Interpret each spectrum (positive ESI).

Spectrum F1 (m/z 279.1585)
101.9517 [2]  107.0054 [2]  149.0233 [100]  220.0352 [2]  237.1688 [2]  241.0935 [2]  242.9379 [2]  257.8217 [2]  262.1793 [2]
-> C16H23O4+; most likely C16H22O4 as [M+H]+. No structure assigned. Retention 24.1 min.
Assigned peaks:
149.0233 = C8H5O3+ (C8H18O lost)
Possible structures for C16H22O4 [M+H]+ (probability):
Diisobutyl phthalate, CC(C)COC(=O)c1ccccc1C(=O)OCC(C)C (29%)
Dibutyl phthalate, CCCCOC(=O)c1ccccc1C(=O)OCCCC (6%)
Octyl hydrogen phthalate, CCCCCCCCOC(=O)c1ccccc1C(=O)O (5%)
not listed (60%)

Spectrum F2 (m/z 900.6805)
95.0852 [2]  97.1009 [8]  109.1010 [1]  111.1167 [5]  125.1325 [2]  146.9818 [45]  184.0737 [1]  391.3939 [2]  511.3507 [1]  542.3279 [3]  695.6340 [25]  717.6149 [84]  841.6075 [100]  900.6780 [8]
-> C52H96NNaO7P+; most likely C52H96NO7P as [M+Na]+. No structure assigned. Retention 24.0 min.
Assigned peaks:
97.1009 = C7H13+
111.1167 = C8H15+
146.9818 = C2H5NaO4P+
841.6075 = C49H87NaO7P+ (C3H9N lost)
900.6780 = C52H96NNaO7P+ (precursor)

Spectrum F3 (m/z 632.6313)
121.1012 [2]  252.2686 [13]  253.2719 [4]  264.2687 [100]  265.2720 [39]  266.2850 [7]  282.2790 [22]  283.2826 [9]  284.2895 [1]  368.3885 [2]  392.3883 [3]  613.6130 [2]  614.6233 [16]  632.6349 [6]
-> Fragments are those of a ceramide. Mass fits Cer 18:1;O2/24:0, C42H83NO3, as [M+H-H2O]+. Retention 24.4 min.
Assigned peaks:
252.2686 = C17H34N+
264.2687 = C18H34N+
266.2850 = C18H36N+
282.2790 = C18H36NO+
614.6233 = C42H80NO+ (H2O lost)
632.6349 = C42H82NO2+ (precursor)

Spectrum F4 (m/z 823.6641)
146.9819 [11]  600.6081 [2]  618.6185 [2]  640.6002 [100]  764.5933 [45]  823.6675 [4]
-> C46H93N2NaO6P+; most likely C46H93N2O6P as [M+Na]+. No structure assigned. Retention 23.8 min.
Assigned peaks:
146.9819 = C2H5NaO4P+
764.5933 = C43H84NNaO6P+ (C3H9N lost)
823.6675 = C46H93N2NaO6P+ (precursor)

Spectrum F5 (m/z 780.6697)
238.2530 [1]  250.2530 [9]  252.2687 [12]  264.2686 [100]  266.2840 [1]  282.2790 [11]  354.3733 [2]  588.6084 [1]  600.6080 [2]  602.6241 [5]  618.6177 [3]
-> C47H90NO7+; most likely C47H91NO8 as [M+H-H2O]+. No structure assigned. Retention 24.0 min.
Assigned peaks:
250.2530 = C17H32N+
252.2687 = C17H34N+
264.2686 = C18H34N+
282.2790 = C18H36NO+
602.6241 = C41H80NO+ (C6H10O6 lost)

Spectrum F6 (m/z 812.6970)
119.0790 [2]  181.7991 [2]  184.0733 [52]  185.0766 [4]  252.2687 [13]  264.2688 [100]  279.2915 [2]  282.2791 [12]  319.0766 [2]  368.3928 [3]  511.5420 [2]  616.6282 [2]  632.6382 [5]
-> HexCer 18:1;O2/24:0, C48H93NO8, [M+H]+; hexosylceramide by its class-specific fragments. Retention 24.4 min.
Assigned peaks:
252.2687 = C17H34N+
264.2688 = C18H34N+
282.2791 = C18H36NO+

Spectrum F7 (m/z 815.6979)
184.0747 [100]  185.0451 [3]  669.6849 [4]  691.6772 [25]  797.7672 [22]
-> Fragments are those of a sphingomyelin. Mass fits SM 42:1;O2, C47H95N2O6P, as [M+H]+. Retention 24.1 min.
Assigned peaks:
184.0747 = C12H10NO+
669.6849 = C42H89N2O3+ (C5H7O3P lost)

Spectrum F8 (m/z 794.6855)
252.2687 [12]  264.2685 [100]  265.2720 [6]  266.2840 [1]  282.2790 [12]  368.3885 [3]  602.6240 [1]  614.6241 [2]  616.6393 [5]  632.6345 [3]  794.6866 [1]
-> C48H92NO7+; most likely C48H93NO8 as [M+H-H2O]+. No structure assigned. Retention 24.4 min.
Assigned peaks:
252.2687 = C17H34N+
264.2685 = C18H34N+
282.2790 = C18H36NO+
616.6393 = C42H82NO+ (C6H10O6 lost)
794.6866 = C48H92NO7+ (precursor)

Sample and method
Acquired on: LTQ Velos ETD
Study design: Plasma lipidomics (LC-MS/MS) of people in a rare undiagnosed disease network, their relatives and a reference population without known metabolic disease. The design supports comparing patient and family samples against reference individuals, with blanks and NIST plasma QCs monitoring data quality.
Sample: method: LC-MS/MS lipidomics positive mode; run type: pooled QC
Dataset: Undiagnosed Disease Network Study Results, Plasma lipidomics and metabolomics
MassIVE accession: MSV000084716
